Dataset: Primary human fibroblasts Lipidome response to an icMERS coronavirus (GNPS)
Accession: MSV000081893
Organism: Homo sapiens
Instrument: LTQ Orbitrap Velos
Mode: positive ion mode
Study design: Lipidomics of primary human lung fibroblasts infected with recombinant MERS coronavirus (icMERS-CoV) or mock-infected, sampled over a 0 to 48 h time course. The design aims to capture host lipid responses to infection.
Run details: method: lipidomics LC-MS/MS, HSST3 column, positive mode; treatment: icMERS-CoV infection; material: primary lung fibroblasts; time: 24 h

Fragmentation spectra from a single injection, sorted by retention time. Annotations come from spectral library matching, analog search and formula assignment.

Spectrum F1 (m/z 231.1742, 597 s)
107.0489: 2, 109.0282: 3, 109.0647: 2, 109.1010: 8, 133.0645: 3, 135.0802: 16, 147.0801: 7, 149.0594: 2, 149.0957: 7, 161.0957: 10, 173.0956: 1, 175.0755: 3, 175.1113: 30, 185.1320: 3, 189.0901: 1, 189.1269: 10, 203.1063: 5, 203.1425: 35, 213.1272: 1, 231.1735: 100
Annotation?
Composition C16H23O+; not identified further.
Annotated peaks: 107.0489: C7H7O+; 109.0647: C7H9O+; 109.1010: C8H13+; 133.0645: C9H9O+ (loss of C7H14); 135.0802: C9H11O+ (loss of C7H12); 147.0801: C10H11O+ (loss of C6H12); 149.0957: C10H13O+ (loss of C6H10); 161.0957: C11H13O+ (loss of C5H10); 175.1113: C12H15O+ (loss of C4H8); 185.1320: C14H17+ (loss of C2H6O); 189.1269: C13H17O+ (loss of C3H6); 203.1425: C14H19O+ (loss of C2H4); 231.1735: C16H23O+ precursor

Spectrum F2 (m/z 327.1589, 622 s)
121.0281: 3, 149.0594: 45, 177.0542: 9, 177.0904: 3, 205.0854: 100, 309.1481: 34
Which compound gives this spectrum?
Composition C20H23O4+; not identified further. Likely class: Organooxygen compounds.
Annotated peaks: 149.0594: C9H9O2+; 177.0542: C10H9O3+; 205.0854: C12H13O3+; 309.1481: C20H21O3+ (loss of H2O)

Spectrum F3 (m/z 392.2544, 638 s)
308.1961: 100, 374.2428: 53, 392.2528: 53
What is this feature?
C21H34N3O4+; most likely C21H33N3O4 as [M+H]+. No structure assigned.
Candidates for C21H33N3O4 [M+H]+, with the chance of each: CC(C)(C)C(=O)Nc1cc(NC(=O)C(C)(C)C)c(O)c(NC(=O)C(C)(C)C)c1 (in silico) (0.04); CC(C)CC(=O)Nc1cc(NC(=O)CC(C)C)c(O)c(NC(=O)CC(C)C)c1 (in silico) (0.04); CCCCC(=O)Nc1cc(NC(=O)CCCC)c(O)c(NC(=O)CCCC)c1 (in silico) (0.03); something else (0.89)
Annotated peaks: 308.1961: C16H26N3O3+ (loss of C5H8O); 374.2428: C21H32N3O3+ (loss of H2O); 392.2528: C21H34N3O4+ precursor

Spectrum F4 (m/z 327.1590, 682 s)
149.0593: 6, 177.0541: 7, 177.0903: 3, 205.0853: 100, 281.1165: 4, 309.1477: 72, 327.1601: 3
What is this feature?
C20H23O4+; most likely C20H22O4 as [M+H]+. No structure assigned.
Candidates for C20H22O4 [M+H]+, with the chance of each: CCOc1ccc(C(=O)CCC(=O)c2ccc(OCC)cc2)cc1 (in silico) (0.21); something else (0.79)
Annotated peaks: 149.0593: C9H9O2+; 177.0541: C10H9O3+; 205.0853: C12H13O3+; 309.1477: C20H21O3+ (loss of H2O); 327.1601: C20H23O4+ precursor

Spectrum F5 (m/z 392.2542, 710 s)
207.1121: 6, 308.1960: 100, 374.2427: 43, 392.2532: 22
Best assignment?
C21H34N3O4+; most likely C21H33N3O4 as [M+H]+. No structure assigned.
Candidates for C21H33N3O4 [M+H]+, with the chance of each: CC(C)(C)C(=O)Nc1cc(NC(=O)C(C)(C)C)c(O)c(NC(=O)C(C)(C)C)c1 (in silico) (0.04); CC(C)CC(=O)Nc1cc(NC(=O)CC(C)C)c(O)c(NC(=O)CC(C)C)c1 (in silico) (0.04); CCCCC(=O)Nc1cc(NC(=O)CCCC)c(O)c(NC(=O)CCCC)c1 (in silico) (0.03); something else (0.89)
Annotated peaks: 207.1121: C11H15N2O2+; 308.1960: C16H26N3O3+ (loss of C5H8O); 374.2427: C21H32N3O3+ (loss of H2O); 392.2532: C21H34N3O4+ precursor

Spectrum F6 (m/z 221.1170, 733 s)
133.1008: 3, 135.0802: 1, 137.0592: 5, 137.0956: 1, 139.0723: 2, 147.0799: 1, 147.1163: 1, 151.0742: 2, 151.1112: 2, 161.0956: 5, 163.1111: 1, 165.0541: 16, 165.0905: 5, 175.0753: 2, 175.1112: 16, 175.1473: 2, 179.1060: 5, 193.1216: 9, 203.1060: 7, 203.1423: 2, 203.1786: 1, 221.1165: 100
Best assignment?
Composition C13H17O3+; not identified further.
Annotated peaks: 133.1008: C10H13+ (loss of C3H4O3); 135.0802: C9H11O+ (loss of C4H6O2); 137.0592: C8H9O2+ (loss of C5H8O); 137.0956: C9H13O+ (loss of C4H4O2); 147.0799: C10H11O+ (loss of C3H6O2); 147.1163: C11H15+ (loss of C2H2O3); 151.0742: C9H11O2+ (loss of C4H6O); 151.1112: C10H15O+ (loss of C3H2O2); 161.0956: C11H13O+ (loss of C2H4O2); 163.1111: C11H15O+ (loss of C2H2O2); 165.0541: C9H9O3+ (loss of C4H8); 165.0905: C10H13O2+ (loss of C3H4O); 175.0753: C11H11O2+ (loss of C2H6O); 175.1112: C12H15O+ (loss of CH2O2); 179.1060: C11H15O2+ (loss of C2H2O); 193.1216: C12H17O2+ (loss of CO); 203.1060: C13H15O2+ (loss of H2O); 221.1165: C13H17O3+ precursor

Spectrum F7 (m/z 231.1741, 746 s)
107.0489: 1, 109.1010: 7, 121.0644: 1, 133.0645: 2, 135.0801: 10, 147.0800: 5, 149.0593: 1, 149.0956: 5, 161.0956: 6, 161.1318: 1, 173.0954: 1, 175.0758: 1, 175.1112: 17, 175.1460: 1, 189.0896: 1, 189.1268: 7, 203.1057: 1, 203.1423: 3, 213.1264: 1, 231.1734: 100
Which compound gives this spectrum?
Composition C16H23O+; not identified further.
Annotated peaks: 107.0489: C7H7O+; 109.1010: C8H13+; 133.0645: C9H9O+ (loss of C7H14); 135.0801: C9H11O+ (loss of C7H12); 147.0800: C10H11O+ (loss of C6H12); 149.0956: C10H13O+ (loss of C6H10); 161.0956: C11H13O+ (loss of C5H10); 173.0954: C12H13O+ (loss of C4H10); 175.1112: C12H15O+ (loss of C4H8); 189.1268: C13H17O+ (loss of C3H6); 203.1423: C14H19O+ (loss of C2H4); 231.1734: C16H23O+ precursor

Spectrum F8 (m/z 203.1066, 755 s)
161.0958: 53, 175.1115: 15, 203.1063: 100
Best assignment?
Composition C13H15O2+; not identified further.
Annotated peaks: 161.0958: C11H13O+ (loss of C2H2O); 175.1115: C12H15O+ (loss of CO); 203.1063: C13H15O2+ precursor

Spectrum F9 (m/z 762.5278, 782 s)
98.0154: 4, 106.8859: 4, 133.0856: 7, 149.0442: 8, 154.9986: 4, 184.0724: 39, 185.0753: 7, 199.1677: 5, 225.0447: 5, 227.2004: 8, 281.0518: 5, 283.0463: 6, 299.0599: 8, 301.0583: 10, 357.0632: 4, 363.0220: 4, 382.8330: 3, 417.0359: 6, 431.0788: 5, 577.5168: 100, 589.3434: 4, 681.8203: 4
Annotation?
Level 3: PS 34:1 | C40H76NO10P | [M+H]+.
Annotated peaks: 149.0442: C5H9O5+; 199.1677: C12H23O2+; 227.2004: C14H27O2+; 577.5168: C37H69O4+; 589.3434: C30H54O9P+

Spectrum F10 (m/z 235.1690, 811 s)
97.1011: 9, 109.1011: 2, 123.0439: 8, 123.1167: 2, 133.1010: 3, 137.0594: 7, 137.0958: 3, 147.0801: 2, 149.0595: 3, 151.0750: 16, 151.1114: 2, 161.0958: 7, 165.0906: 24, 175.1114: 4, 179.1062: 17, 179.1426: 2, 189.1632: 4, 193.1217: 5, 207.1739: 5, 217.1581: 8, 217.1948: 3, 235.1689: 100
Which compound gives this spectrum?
Composition C15H23O2+; not identified further.
Annotated peaks: 97.1011: C7H13+; 109.1011: C8H13+; 123.0439: C7H7O2+; 123.1167: C9H15+; 133.1010: C10H13+; 137.0594: C8H9O2+ (loss of C7H14); 137.0958: C9H13O+ (loss of C6H10O); 147.0801: C10H11O+ (loss of C5H12O); 149.0595: C9H9O2+ (loss of C6H14); 151.0750: C9H11O2+ (loss of C6H12); 151.1114: C10H15O+ (loss of C5H8O); 161.0958: C11H13O+ (loss of C4H10O); 165.0906: C10H13O2+ (loss of C5H10); 175.1114: C12H15O+ (loss of C3H8O); 179.1062: C11H15O2+ (loss of C4H8); 179.1426: C12H19O+ (loss of C3H4O); 189.1632: C14H21+ (loss of CH2O2); 193.1217: C12H17O2+ (loss of C3H6); 207.1739: C14H23O+ (loss of CO); 217.1581: C15H21O+ (loss of H2O); 235.1689: C15H23O2+ precursor

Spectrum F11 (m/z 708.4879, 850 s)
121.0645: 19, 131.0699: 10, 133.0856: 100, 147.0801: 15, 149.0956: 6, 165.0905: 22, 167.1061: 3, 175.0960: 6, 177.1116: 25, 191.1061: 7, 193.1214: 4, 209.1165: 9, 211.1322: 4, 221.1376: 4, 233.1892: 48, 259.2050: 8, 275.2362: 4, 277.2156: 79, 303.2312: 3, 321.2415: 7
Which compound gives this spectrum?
C36H70NO12+; most likely C36H66O12 as [M+NH4]+. No structure assigned.
Candidates for C36H66O12 [M+NH4]+, with the chance of each: Octoxynol-11, CC(C)(C)CC(C)(C)c1ccc(OCCOCCOCCOCCOCCOCCOCCOCCOCCOCCOCCO)cc1 (0.27); CCCCCCCCc1ccc(OCCOCCOCCOCCOCCOCCOCCOCCOCCOCCOCCO)cc1 (0.20); something else (0.53)
Annotated peaks: 121.0645: C8H9O+; 131.0699: C6H11O3+; 133.0856: C6H13O3+; 147.0801: C10H11O+; 149.0956: C10H13O+; 165.0905: C10H13O2+; 175.0960: C8H15O4+; 177.1116: C8H17O4+; 191.1061: C12H15O2+; 209.1165: C12H17O3+; 221.1376: C10H21O5+; 233.1892: C16H25O+; 259.2050: C18H27O+; 277.2156: C18H29O2+; 321.2415: C20H33O3+

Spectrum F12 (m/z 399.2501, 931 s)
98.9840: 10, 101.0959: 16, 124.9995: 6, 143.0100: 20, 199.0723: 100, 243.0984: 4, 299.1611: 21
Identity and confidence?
Putatively Tri(butoxyethyl)phosphate (C18H39O7P, [M+H]+): CCCCOCCOP(=O)(OCCOCCCC)OCCOCCCC.
Annotated peaks: 98.9840: H4O4P+; 101.0959: C6H13O+ from *CCOCCCC; 124.9995: C2H6O4P+; 143.0100: C2H8O5P+; 199.0723: C6H16O5P+; 243.0984: C8H20O6P+; 299.1611: C12H28O6P+ from *OP(=O)(OCCOCCCC)OCCOCCCC

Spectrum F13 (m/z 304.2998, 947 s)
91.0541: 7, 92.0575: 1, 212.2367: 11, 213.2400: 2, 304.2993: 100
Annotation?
[M]+ of C21H38N: Benzododecinium, CCCCCCCCCCCC[N+](C)(C)Cc1ccccc1, or an isomer much like it. Likely class: Benzene and substituted derivatives.
Candidates for C21H38N [M]+, with the chance of each: Benzododecinium, CCCCCCCCCCCC[N+](C)(C)Cc1ccccc1 (0.48); something else (0.52)
Annotated peaks: 91.0541: C7H7+; 212.2367: C14H30N+ (loss of C7H8); 304.2993: C21H38N+ precursor

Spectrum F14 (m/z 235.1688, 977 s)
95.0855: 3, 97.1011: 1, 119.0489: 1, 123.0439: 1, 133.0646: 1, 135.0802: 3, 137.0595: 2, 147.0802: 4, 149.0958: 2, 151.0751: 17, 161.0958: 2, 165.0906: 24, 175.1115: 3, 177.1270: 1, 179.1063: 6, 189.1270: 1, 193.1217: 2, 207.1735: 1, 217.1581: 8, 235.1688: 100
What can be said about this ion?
C15H23O2+; most likely C15H22O2 as [M+H]+. No structure assigned.
Annotated peaks: 95.0855: C7H11+; 97.1011: C7H13+; 123.0439: C7H7O2+; 133.0646: C9H9O+; 135.0802: C9H11O+; 137.0595: C8H9O2+ (loss of C7H14); 147.0802: C10H11O+ (loss of C5H12O); 149.0958: C10H13O+ (loss of C5H10O); 151.0751: C9H11O2+ (loss of C6H12); 161.0958: C11H13O+ (loss of C4H10O); 165.0906: C10H13O2+ (loss of C5H10); 175.1115: C12H15O+ (loss of C3H8O); 177.1270: C12H17O+ (loss of C3H6O); 179.1063: C11H15O2+ (loss of C4H8); 189.1270: C13H17O+ (loss of C2H6O); 193.1217: C12H17O2+ (loss of C3H6); 217.1581: C15H21O+ (loss of H2O); 235.1688: C15H23O2+ precursor

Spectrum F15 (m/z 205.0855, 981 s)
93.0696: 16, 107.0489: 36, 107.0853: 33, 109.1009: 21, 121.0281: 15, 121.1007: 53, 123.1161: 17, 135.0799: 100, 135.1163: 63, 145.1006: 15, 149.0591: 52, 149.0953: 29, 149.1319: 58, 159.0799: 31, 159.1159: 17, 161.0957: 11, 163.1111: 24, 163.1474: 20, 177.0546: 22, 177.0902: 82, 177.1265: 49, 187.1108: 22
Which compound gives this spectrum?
Composition C12H13O3+; not identified further.
Annotated peaks: 93.0696: C7H9+; 107.0489: C7H7O+ (loss of C5H6O2); 107.0853: C8H11+ (loss of C4H2O3); 121.0281: C7H5O2+ (loss of C5H8O); 121.1007: C9H13+ (loss of C3O3); 135.0799: C9H11O+ (loss of C3H2O2); 149.0591: C9H9O2+ (loss of C3H4O); 149.0953: C10H13O+ (loss of C2O2); 159.0799: C11H11O+ (loss of CH2O2); 161.0957: C11H13O+ (loss of CO2); 177.0546: C10H9O3+ (loss of C2H4); 177.0902: C11H13O2+ (loss of CO)

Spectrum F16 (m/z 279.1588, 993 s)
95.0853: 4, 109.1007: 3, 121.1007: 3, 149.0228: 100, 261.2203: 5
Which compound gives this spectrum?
Level 3: C16H22O4 | [M+H]+ | Dibutyl phthalate or isomer | CCCCOC(=O)c1ccccc1C(=O)OCCCC. Compound class: Benzenoids / Benzene and substituted derivatives.
Annotated peaks: 95.0853: C7H11+; 109.1007: C8H13+; 121.1007: C9H13+; 149.0228: C8H5O3+

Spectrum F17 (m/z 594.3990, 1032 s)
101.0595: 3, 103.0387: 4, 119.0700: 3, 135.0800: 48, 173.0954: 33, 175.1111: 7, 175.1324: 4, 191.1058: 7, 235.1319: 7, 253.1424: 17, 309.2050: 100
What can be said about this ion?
C33H56NO8+; most likely C33H52O8 as [M+NH4]+. No structure assigned. Likely class: Benzene and substituted derivatives.
Candidates for C33H52O8 [M+NH4]+, with the chance of each: CCCCOCCOCC(O)COc1ccc(C(C)(C)c2ccc(OCC(O)COCCOCCCC)cc2)cc1 (in silico) (0.21); something else (0.79)
Annotated peaks: 135.0800: C9H11O+; 173.0954: C12H13O+; 175.1111: C12H15O+; 191.1058: C12H15O2+; 235.1319: C14H19O3+; 253.1424: C14H21O4+; 309.2050: C18H29O4+

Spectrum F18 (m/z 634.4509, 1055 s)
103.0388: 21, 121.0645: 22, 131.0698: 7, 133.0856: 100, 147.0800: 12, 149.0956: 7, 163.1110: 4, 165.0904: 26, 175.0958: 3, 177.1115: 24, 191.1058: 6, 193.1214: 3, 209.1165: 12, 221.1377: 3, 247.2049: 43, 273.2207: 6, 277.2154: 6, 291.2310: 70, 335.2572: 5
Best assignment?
[M+NH4]+ of C33H60O10: Nonoxynol-9, CCCCCCCCCc1ccc(OCCOCCOCCOCCOCCOCCOCCOCCOCCO)cc1, or an isomer much like it. Likely class: Phenol ethers.
Candidates for C33H60O10 [M+NH4]+, with the chance of each: Nonoxynol-9, CCCCCCCCCc1ccc(OCCOCCOCCOCCOCCOCCOCCOCCOCCO)cc1 (0.33); CCC(C)CC(C)(CC)c1ccc(OCCOCCOCCOCCOCCOCCOCCOCCOCCO)cc1 (0.06); CCC(C)CCC(CC)c1ccc(OCCOCCOCCOCCOCCOCCOCCOCCOCCO)cc1 (0.05); CCCCCCC(C)(C)c1ccc(OCCOCCOCCOCCOCCOCCOCCOCCOCCO)cc1 (0.04); something else (0.52)
Annotated peaks: 103.0388: C4H7O3+; 121.0645: C8H9O+; 131.0698: C6H11O3+; 133.0856: C6H13O3+; 147.0800: C10H11O+; 149.0956: C10H13O+; 163.1110: C11H15O+; 165.0904: C10H13O2+; 177.1115: C8H17O4+; 191.1058: C12H15O2+; 209.1165: C12H17O3+; 247.2049: C17H27O+; 273.2207: C19H29O+; 277.2154: C18H29O2+; 291.2310: C19H31O2+; 335.2572: C21H35O3+

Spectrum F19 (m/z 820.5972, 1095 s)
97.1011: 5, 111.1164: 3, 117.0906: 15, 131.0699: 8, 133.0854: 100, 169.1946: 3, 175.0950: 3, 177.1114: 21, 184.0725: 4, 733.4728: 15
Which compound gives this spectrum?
C40H86NO15+; most likely C40H82O15 as [M+NH4]+. No structure assigned. Likely class: Organooxygen compounds.
Candidates for C40H82O15 [M+NH4]+, with the chance of each: CCCCCCCCCCCCOCCOCCOCCOCCOCCOCCOCCOCCOCCOCCOCCOCCOCCOCCO (0.45); something else (0.55)
Annotated peaks: 97.1011: C7H13+; 117.0906: C6H13O2+; 131.0699: C6H11O3+; 133.0854: C6H13O3+; 177.1114: C8H17O4+

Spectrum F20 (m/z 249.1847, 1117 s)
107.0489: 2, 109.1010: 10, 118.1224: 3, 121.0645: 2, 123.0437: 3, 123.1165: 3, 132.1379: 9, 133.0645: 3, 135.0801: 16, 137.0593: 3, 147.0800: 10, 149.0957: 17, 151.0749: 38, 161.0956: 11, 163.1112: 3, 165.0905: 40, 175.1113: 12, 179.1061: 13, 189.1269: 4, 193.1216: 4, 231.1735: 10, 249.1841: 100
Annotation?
C16H25O2+; most likely C16H24O2 as [M+H]+. No structure assigned. Likely class: Organooxygen compounds.
Annotated peaks: 107.0489: C7H7O+; 109.1010: C8H13+; 121.0645: C8H9O+; 123.0437: C7H7O2+; 123.1165: C9H15+; 133.0645: C9H9O+; 135.0801: C9H11O+; 137.0593: C8H9O2+; 147.0800: C10H11O+; 149.0957: C10H13O+; 151.0749: C9H11O2+ (loss of C7H14); 161.0956: C11H13O+ (loss of C5H12O); 163.1112: C11H15O+ (loss of C5H10O); 165.0905: C10H13O2+ (loss of C6H12); 175.1113: C12H15O+ (loss of C4H10O); 179.1061: C11H15O2+ (loss of C5H10); 189.1269: C13H17O+ (loss of C3H8O); 193.1216: C12H17O2+ (loss of C4H8); 231.1735: C16H23O+ (loss of H2O); 249.1841: C16H25O2+ precursor
